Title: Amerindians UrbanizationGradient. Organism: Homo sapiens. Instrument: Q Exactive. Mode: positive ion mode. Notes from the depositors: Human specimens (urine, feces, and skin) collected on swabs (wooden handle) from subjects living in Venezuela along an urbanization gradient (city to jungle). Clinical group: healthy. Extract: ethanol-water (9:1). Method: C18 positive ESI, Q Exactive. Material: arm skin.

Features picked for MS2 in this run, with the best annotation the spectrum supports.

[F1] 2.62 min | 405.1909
above 50% of base peak | 167.0705 [C9H11O3+]
15-50% | 163.0755 [C10H11O2+] 193.0860 [C11H13O3+]
below 15% | 107.0492 [C7H7O+] 131.0494 [C9H7O+] 133.0650 [C9H9O+] 137.0599 [C8H9O2+] 147.0441 [C9H7O2+] 151.0758 [C9H11O2+] 161.0599 [C10H9O2+] 179.0703 [C10H11O3+] 181.0860 [C10H13O3+] 405.1894 [C22H29O7+ precursor]
Interpretation: The ion is C22H29O7+. Estimated probability 1.00.

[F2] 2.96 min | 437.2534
above 50% of base peak | 437.2524 [C24H37O7+ precursor]
below 15% | 81.0702 [C6H9+] 99.0442 [C5H7O2+] 105.0701 [C8H9+] 107.0856 [C8H11+] 123.0806 137.0598 [C8H9O2+] 165.0908 [C10H13O2+] 167.0707 [C9H11O3+] 181.0502 [C9H9O4+] 193.0861 [C11H13O3+] 211.0969 [C11H15O4+] 229.0751 419.2447 [C24H35O6+ (H2O lost)]
Interpretation: C24H37O7+ fits the precursor and fragments; [M+H]+ of C24H36O7. Structure not assigned.

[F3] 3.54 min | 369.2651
above 50% of base peak | 67.0547 [C5H7+] 71.0859 [C5H11+] 81.0702 [C6H9+] 93.0700 [C7H9+] 107.0856 [C8H11+] 151.1119 [C10H15O+] 277.2161 [C18H29O2+ (C3H8O3 lost)]
15-50% | 83.0858 [C6H11+] 95.0857 [C7H11+] 99.0806 [C6H11O+] 109.1014 [C8H13+] 121.1013 147.1171 [C11H15+] 351.2534 [C21H35O4+ (H2O lost)]
Interpretation: Best ion formula, uncertain: C21H37O5+. Estimated probability 0.80.
